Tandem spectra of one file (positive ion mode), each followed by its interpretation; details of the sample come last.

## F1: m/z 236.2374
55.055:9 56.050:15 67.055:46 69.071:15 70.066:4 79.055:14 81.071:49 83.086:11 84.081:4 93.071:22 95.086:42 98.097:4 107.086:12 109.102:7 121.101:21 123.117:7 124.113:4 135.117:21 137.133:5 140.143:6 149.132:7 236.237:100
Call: The ion is C16H30N+. It comes off at 4.4 min.
Fragment ions: m/z 55.055 C4H7+; m/z 56.050 C3H6N+; m/z 67.055 C5H7+; m/z 69.071 C5H9+; m/z 70.066 C4H8N+; m/z 79.055 C6H7+; m/z 81.071 C6H9+; m/z 83.086 C6H11+; m/z 84.081 C5H10N+; m/z 93.071 C7H9+; m/z 95.086 C7H11+; m/z 98.097 C6H12N+; m/z 107.086 C8H11+; m/z 109.102 C8H13+; m/z 121.101 C9H13+; m/z 123.117 C9H15+; m/z 124.113 C8H14N+; m/z 135.117 C10H15+; m/z 137.133 C10H17+; m/z 140.143 C9H18N+; m/z 149.132 C11H17+; m/z 236.237 precursor

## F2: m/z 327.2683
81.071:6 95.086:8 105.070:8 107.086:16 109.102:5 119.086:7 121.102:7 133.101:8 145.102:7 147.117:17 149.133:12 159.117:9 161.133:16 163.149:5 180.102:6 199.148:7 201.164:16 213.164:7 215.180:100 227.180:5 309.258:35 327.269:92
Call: The ion is C23H35O+. It comes off at 4.4 min.
Fragment ions: m/z 81.071 C6H9+; m/z 95.086 C7H11+; m/z 105.070 C8H9+; m/z 107.086 C8H11+; m/z 109.102 C8H13+; m/z 119.086 C9H11+; m/z 121.102 C9H13+; m/z 133.101 C10H13+; m/z 145.102 C11H13+; m/z 147.117 C11H15+; m/z 149.133 C11H17+; m/z 159.117 C12H15+; m/z 161.133 C12H17+; m/z 163.149 C12H19+; m/z 199.148 C15H19+; m/z 201.164 C15H21+; m/z 213.164 C16H21+; m/z 215.180 C16H23+; m/z 227.180 C17H23+; m/z 309.258 C23H33+; m/z 327.269 precursor

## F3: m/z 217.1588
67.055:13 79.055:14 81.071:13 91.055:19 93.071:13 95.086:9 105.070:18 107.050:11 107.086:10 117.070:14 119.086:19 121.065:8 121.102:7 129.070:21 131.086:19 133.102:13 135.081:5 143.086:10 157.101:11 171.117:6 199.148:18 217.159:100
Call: The ion is C15H21O+. It comes off at 4.4 min.
Fragment ions: m/z 67.055 C5H7+; m/z 79.055 C6H7+; m/z 81.071 C6H9+; m/z 91.055 C7H7+; m/z 93.071 C7H9+; m/z 95.086 C7H11+; m/z 105.070 C8H9+; m/z 107.050 C7H7O+; m/z 107.086 C8H11+; m/z 117.070 C9H9+; m/z 119.086 C9H11+; m/z 121.065 C8H9O+; m/z 121.102 C9H13+; m/z 129.070 C10H9+; m/z 131.086 C10H11+; m/z 133.102 C10H13+; m/z 135.081 C9H11O+; m/z 143.086 C11H11+; m/z 157.101 C12H13+; m/z 171.117 C13H15+; m/z 199.148 C15H19+; m/z 217.159 precursor

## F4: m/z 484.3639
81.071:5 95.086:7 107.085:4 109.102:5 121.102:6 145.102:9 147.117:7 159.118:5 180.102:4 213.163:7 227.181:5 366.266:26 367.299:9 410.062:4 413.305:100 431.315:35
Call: The ion is C27H50NO6+. It comes off at 4.4 min.
Fragment ions: m/z 81.071 C6H9+; m/z 95.086 C7H11+; m/z 107.085 C8H11+; m/z 109.102 C8H13+; m/z 121.102 C9H13+; m/z 145.102 C11H13+; m/z 147.117 C11H15+; m/z 159.118 C12H15+; m/z 180.102 C10H14NO2+; m/z 227.181 C17H23+; m/z 366.266 C21H36NO4+; m/z 413.305 C27H41O3+

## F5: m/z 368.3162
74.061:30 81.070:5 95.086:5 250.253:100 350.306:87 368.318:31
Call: The ion is C22H42NO3+. It comes off at 4.5 min.
Fragment ions: m/z 74.061 C3H8NO+; m/z 81.070 C6H9+; m/z 95.086 C7H11+; m/z 250.253 C17H32N+; m/z 350.306 C22H40NO2+; m/z 368.318 precursor

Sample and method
Source: Homo sapiens
MS platform: Q Exactive
Clinical group: rheumatoid arthritis
Material: feces
Time: visit T3
Method: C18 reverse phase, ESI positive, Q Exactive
Extract: methanol-water (1:1)
Treatment: anti-inflammatory diet
Data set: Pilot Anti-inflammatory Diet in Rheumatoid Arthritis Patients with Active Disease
Tags: rheumatoid arthritis, diet
Accession: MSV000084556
